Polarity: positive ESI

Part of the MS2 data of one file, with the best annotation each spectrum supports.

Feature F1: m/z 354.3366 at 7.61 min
69.0699,13%[C5H9+] 83.0856,18%[C6H11+] 97.1012,19%[C7H13+]
319.2997,16%[C22H39O+ loss of H2O + NH3] 354.3369,100%[precursor]
ID: Ion formula C22H44NO2+; adduct and structure open.

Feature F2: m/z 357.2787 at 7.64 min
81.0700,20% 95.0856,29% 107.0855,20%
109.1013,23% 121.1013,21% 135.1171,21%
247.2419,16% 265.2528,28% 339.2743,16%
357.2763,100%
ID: Unknown.

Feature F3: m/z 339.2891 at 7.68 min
55.0542,40%[C4H7+] 57.0335,18%[C3H5O+] 57.0699,14%[C4H9+]
67.0543,17%[C5H7+] 69.0699,42%[C5H9+] 81.0699,22%[C6H9+]
83.0855,23%[C6H11+] 93.0699,12%[C7H9+] 95.0855,22%[C7H11+]
339.2899,100%[precursor]
ID: Ion formula C21H39O3+; adduct and structure open. Possibly formed in the source.

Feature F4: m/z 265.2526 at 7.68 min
69.0699,11%[C5H9+] 81.0699,9%[C6H9+] 83.0855,10%[C6H11+]
95.0855,10%[C7H11+] 97.1012,9%[C7H13+] 121.1012,10%[C9H13+]
135.1169,9%[C10H15+] 247.2421,16%[C18H31+ loss of H2O] 265.2527,100%[precursor]
ID: Ion formula C18H33O+; adduct and structure open.

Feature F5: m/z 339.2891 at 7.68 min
55.0542,4%[C4H7+] 69.0699,9%[C5H9+] 81.0699,6%[C6H9+]
83.0856,7%[C6H11+] 95.0856,7%[C7H11+] 97.1012,5%[C7H13+]
109.1011,4%[C8H13+] 121.1013,5%[C9H13+] 265.2527,6%[C18H33O+ loss of C3H6O2]
339.2907,100%[precursor]
ID: Ion formula C21H39O3+; adduct and structure open.

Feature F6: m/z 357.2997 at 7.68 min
81.0699,35%[C6H9+] 95.0856,44%[C7H11+] 107.0857,31%[C8H11+]
109.1012,78%[C8H13+] 121.1013,51%[C9H13+] 135.1170,39%[C10H15+]
147.1169,32%[C11H15+] 247.2420,57%[C18H31+] 265.2527,100%[C18H33O+ loss of C3H8O3]
339.2810,49%
ID: Ion formula C21H41O4+; adduct and structure open.

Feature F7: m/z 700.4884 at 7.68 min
85.1012,1% 86.0964,8%[C5H12N+] 95.0856,2%
109.1012,1% 146.9819,16%[C2H5NaO4P+] 495.4403,3%[C31H59O4+]
517.4224,8%[C31H58NaO4+] 641.4152,20%[C33H63NaO8P+ loss of C3H9N] 642.4198,1%
700.4884,100%[precursor]
ID: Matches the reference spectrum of PC 28:0: C36H72NO8P, ion [M+Na]+. Sum composition; the individual chains are not resolved.

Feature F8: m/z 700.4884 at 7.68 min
86.0964,8%[C5H12N+] 95.0855,2% 146.9818,17%[C2H5NaO4P+]
495.4401,4%[C31H59O4+] 517.4218,8%[C31H58NaO4+] 641.4149,21%[C33H63NaO8P+ loss of C3H9N]
700.4882,100%[precursor]
ID: PC 28:0, C36H72NO8P, [M+Na]+ (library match). Only the total of carbons and double bonds is known.

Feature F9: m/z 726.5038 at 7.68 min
81.0698,1%[C6H9+] 86.0964,7%[C5H12N+] 95.0856,2%[C7H11+]
109.1011,1%[C8H13+] 146.9819,14%[C2H5NaO4P+] 521.4557,2%[C33H61O4+]
543.4382,8%[C33H60NaO4+] 667.4308,18%[C35H65NaO8P+ loss of C3H9N] 668.4384,1%
726.5042,100%[precursor]
ID: Lipid PC 30:1 (C38H74NO8P, [M+Na]+); chains and positions are not fixed.

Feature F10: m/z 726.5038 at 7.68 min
81.0698,1%[C6H9+] 86.0965,7%[C5H12N+] 95.0855,2%[C7H11+]
109.1014,1%[C8H13+] 146.9819,15%[C2H5NaO4P+] 521.4556,2%[C33H61O4+]
543.4385,8%[C33H60NaO4+] 667.4309,19%[C35H65NaO8P+ loss of C3H9N] 668.4346,1%
726.5045,100%[precursor]
ID: Lipid PC 30:1 (C38H74NO8P, [M+Na]+); chains and positions are not fixed.

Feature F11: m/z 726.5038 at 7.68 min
81.0698,1%[C6H9+] 86.0964,7%[C5H12N+] 95.0855,2%[C7H11+]
109.1014,1%[C8H13+] 146.9819,16%[C2H5NaO4P+] 521.4567,3%[C33H61O4+]
543.4381,8%[C33H60NaO4+] 667.4308,20%[C35H65NaO8P+ loss of C3H9N] 668.4336,1%
726.5043,100%[precursor]
ID: Lipid PC 30:1 (C38H74NO8P, [M+Na]+); chains and positions are not fixed.

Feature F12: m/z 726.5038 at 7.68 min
81.0698,1%[C6H9+] 86.0964,7%[C5H12N+] 95.0854,2%[C7H11+]
109.1013,1%[C8H13+] 146.9818,15%[C2H5NaO4P+] 521.4561,3%[C33H61O4+]
543.4379,9%[C33H60NaO4+] 667.4305,20%[C35H65NaO8P+ loss of C3H9N] 668.4320,1%
726.5040,100%[precursor]
ID: Lipid PC 30:1 (C38H74NO8P, [M+Na]+); chains and positions are not fixed.

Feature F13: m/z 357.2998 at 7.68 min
69.0699,21%[C5H9+] 81.0699,26%[C6H9+] 95.0856,34%[C7H11+]
109.1013,42%[C8H13+] 121.1013,37%[C9H13+] 135.1170,30%[C10H15+]
247.2422,59%[C18H31+] 265.2528,100%[C18H33O+ loss of C3H8O3] 283.2632,21%[C18H35O2+ loss of C3H6O2]
339.2916,46%
ID: Ion formula C21H41O4+; adduct and structure open. Likely class: Glycerolipids.

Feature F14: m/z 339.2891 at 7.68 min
55.0542,49%[C4H7+] 57.0335,22%[C3H5O+] 57.0699,18%[C4H9+]
67.0542,22%[C5H7+] 69.0699,48%[C5H9+] 81.0698,26%[C6H9+]
83.0855,28%[C6H11+] 93.0699,16%[C7H9+] 95.0855,26%[C7H11+]
339.2903,100%[precursor]
ID: Ion formula C21H39O3+; adduct and structure open. Likely class: Glycerolipids. Possibly formed in the source.

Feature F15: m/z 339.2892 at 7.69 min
69.0699,9%[C5H9+] 81.0699,6%[C6H9+] 83.0855,9%[C6H11+]
95.0855,8%[C7H11+] 265.2527,6%[C18H33O+ loss of C3H6O2] 339.2903,100%[precursor]
ID: Ion formula C21H39O3+; adduct and structure open.

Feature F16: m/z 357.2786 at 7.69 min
81.0698,21%[C6H9+] 95.0855,29%[C7H11+] 107.0857,21%[C8H11+]
109.1012,21%[C8H13+] 121.1011,22%[C9H13+] 265.2523,20%[C18H33O+ loss of C6H4O]
339.2646,20% 357.2767,100%[precursor]
ID: Ion formula C24H37O2+; adduct and structure open.

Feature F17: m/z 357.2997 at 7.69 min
81.0699,35%[C6H9+] 93.0699,25%[C7H9+] 95.0856,44%[C7H11+]
107.0856,27%[C8H11+] 109.1012,61%[C8H13+] 121.1012,47%[C9H13+]
135.1169,40%[C10H15+] 247.2420,56%[C18H31+] 265.2526,100%[C18H33O+ loss of C3H8O3]
339.2863,46%
ID: Tentative: MG 18:1 (C21H40O4, [M+H]+).

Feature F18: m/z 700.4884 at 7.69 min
86.0964,7%[C5H12N+] 95.0855,3% 146.9819,16%[C2H5NaO4P+]
495.4403,3%[C31H59O4+] 517.4230,8%[C31H58NaO4+] 641.4153,19%[C33H63NaO8P+ loss of C3H9N]
700.4885,100%[precursor]
ID: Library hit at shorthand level: PC 28:0 | C36H72NO8P | [M+Na]+. Sum composition; the individual chains are not resolved.

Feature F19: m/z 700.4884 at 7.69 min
86.0964,7%[C5H12N+] 95.0854,2% 146.9819,16%[C2H5NaO4P+]
495.4407,4%[C31H59O4+] 517.4223,8%[C31H58NaO4+] 641.4150,20%[C33H63NaO8P+ loss of C3H9N]
700.4884,100%[precursor]
ID: [M+Na]+ of PC 28:0, C36H72NO8P; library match, given at the level the spectrum supports. Only the total of carbons and double bonds is known.

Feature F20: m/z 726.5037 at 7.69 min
81.0710,1% 86.0976,6% 95.0868,2%
109.1012,1%[C8H13+] 146.9819,14%[C2H5NaO4P+] 521.4561,3%[C33H61O4+]
543.4380,7%[C33H60NaO4+] 667.4312,17%[C35H65NaO8P+ loss of C3H9N] 668.4320,2%
726.5044,100%[precursor]
ID: Lipid PC 30:1 (C38H74NO8P, [M+Na]+); chains and positions are not fixed.

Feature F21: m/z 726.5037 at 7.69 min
83.0857,1%[C6H11+] 86.0964,7%[C5H12N+] 95.0855,2%[C7H11+]
109.1012,1%[C8H13+] 146.9819,16%[C2H5NaO4P+] 521.4572,3%[C33H61O4+]
543.4376,8%[C33H60NaO4+] 667.4307,19%[C35H65NaO8P+ loss of C3H9N] 668.4347,1%
726.5040,100%[precursor]
ID: Lipid PC 30:1 (C38H74NO8P, [M+Na]+); chains and positions are not fixed.

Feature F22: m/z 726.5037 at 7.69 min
81.0699,1%[C6H9+] 86.0964,7%[C5H12N+] 95.0855,2%[C7H11+]
109.1011,1%[C8H13+] 146.9818,15%[C2H5NaO4P+] 521.4555,3%
543.4378,8%[C33H60NaO4+] 667.4305,19%[C35H65NaO8P+ loss of C3H9N] 668.4323,1%
726.5040,100%[precursor]
ID: Lipid PC 30:1 (C38H74NO8P, [M+Na]+); chains and positions are not fixed.

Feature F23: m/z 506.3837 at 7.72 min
59.0492,54%[C3H7O+] 109.1013,51%[C8H13+] 137.0963,23%[C9H13O+]
159.1170,30%[C12H15+] 506.3822,100%[precursor]
ID: Ion formula C30H52NO5+; adduct and structure open.

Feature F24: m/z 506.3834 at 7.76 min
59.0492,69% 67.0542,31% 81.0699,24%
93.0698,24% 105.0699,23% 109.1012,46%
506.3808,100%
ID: Unassigned.

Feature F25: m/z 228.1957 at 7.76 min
55.0542,45%[C4H7+] 67.0542,55%[C5H7+] 69.0699,23%[C5H9+]
81.0699,56%[C6H9+] 83.0855,29%[C6H11+] 95.0855,100%[C7H11+]
97.1011,18%[C7H13+] 109.1012,44%[C8H13+] 175.1482,32%[C13H19+ loss of 2 H2O + NH3]
193.1588,23%[C13H21O+ loss of H2O + NH3]
ID: Ion formula C13H26NO2+; adduct and structure open.

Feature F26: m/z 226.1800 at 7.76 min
81.0699,30%[C6H9+] 95.0856,30%[C7H11+] 173.1326,40%[C13H17+ loss of 2 H2O + NH3]
209.1537,29%[C13H21O2+ loss of NH3] 226.1805,100%[precursor]
ID: Ion formula C13H24NO2+; adduct and structure open.

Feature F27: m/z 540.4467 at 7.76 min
71.0855,38%[C5H11+] 85.1012,20%[C6H13+] 89.0597,100%
133.0860,52% 177.1119,20% 523.4199,30%[C28H59O8+ loss of NH3]
ID: Ion C28H62NO8+, likely [M+NH4]+ of C28H58O8; structure open.
Possible structures for C28H58O8 [M+NH4]+ (probability): 0.52 CCCCCCCCCCCCCCOCCOCCOCCOCCOCCOCCOCCO; 0.48 none of these

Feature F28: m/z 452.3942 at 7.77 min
57.0699,56%[C4H9+] 71.0856,44%[C5H11+] 85.1012,24%[C6H13+]
89.0597,100% 94.0651,33% 108.0808,30%
133.0861,39% 168.1020,49%[C9H14NO2+] 239.1488,27%[C10H23O6+]
435.3682,50%[C24H51O6+ loss of NH3]
ID: Ion formula C24H54NO6+; adduct and structure open.

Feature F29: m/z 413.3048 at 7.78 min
81.0699,70%[C6H9+] 93.0698,63%[C7H9+] 95.0855,51%[C7H11+]
105.0699,54%[C8H9+] 107.0855,100%[C8H11+] 119.0855,50%[C9H11+]
ID: Ion formula C27H41O3+; adduct and structure open.

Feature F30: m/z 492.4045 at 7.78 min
69.0699,50%[C5H9+] 81.0698,100%[C6H9+] 93.0697,43%[C7H9+]
95.0855,54%[C7H11+] 109.1014,41%[C8H13+]
ID: Ion formula C30H54NO4+; adduct and structure open.

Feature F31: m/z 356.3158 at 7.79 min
57.0699,11%[C4H9+] 71.0855,8%[C5H11+] 72.0444,9%[C3H6NO+]
90.0550,53%[C3H8NO2+] 267.2679,7%[C18H35O+ loss of C3H7NO2] 356.3158,100%[precursor]
ID: Ion formula C21H42NO3+; adduct and structure open.

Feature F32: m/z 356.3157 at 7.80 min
57.0699,56%[C4H9+] 71.0855,30%[C5H11+] 72.0444,26%[C3H6NO+]
90.0549,100%[C3H8NO2+] 95.0855,23%[C7H11+] 356.3158,37%[precursor]
ID: Ion formula C21H42NO3+; adduct and structure open. Likely class: Carboxylic acids and derivatives.

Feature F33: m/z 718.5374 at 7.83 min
81.0699,13%[C6H9+] 95.0855,15%[C7H11+] 184.0733,21%[C5H15NO4P+]
577.5187,100%[C37H69O4+]
ID: Ion formula C39H77NO8P+; adduct and structure open.

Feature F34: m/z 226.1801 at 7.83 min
55.0543,44%[C4H7+] 67.0543,55%[C5H7+] 69.0699,33%[C5H9+]
79.0542,36%[C6H7+] 81.0698,100%[C6H9+] 93.0699,45%[C7H9+]
95.0855,74%[C7H11+] 107.0855,50%[C8H11+] 173.1324,45%[C13H17+ loss of 2 H2O + NH3]
226.1805,70%[precursor]
ID: Ion formula C13H24NO2+; adduct and structure open.

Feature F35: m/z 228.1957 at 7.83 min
55.0542,49%[C4H7+] 67.0543,57%[C5H7+] 69.0699,22%[C5H9+]
81.0699,47%[C6H9+] 83.0855,34%[C6H11+] 95.0855,100%[C7H11+]
97.1012,16%[C7H13+] 109.1012,44%[C8H13+] 175.1482,37%[C13H19+ loss of 2 H2O + NH3]
193.1589,23%[C13H21O+ loss of H2O + NH3]
ID: Ion formula C13H26NO2+; adduct and structure open.

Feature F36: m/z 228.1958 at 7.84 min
95.0855,72%[C7H11+] 109.1012,47%[C8H13+] 175.1482,61%[C13H19+ loss of 2 H2O + NH3]
193.1587,54%[C13H21O+ loss of H2O + NH3] 228.1964,100%[precursor]
ID: Ion formula C13H26NO2+; adduct and structure open.

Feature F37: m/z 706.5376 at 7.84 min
86.0964,33%[C5H12N+] 124.9998,22%[C2H6O4P+] 184.0734,100%[C5H15NO4P+]
706.5376,13%[precursor]
ID: Lipid: PC 30:0 (C38H76NO8P, [M+H]+).

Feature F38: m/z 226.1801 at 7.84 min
81.0699,29%[C6H9+] 95.0854,25%[C7H11+] 173.1326,39%[C13H17+ loss of 2 H2O + NH3]
209.1536,26%[C13H21O2+ loss of NH3] 226.1804,100%[precursor]
ID: Ion formula C13H24NO2+; adduct and structure open.
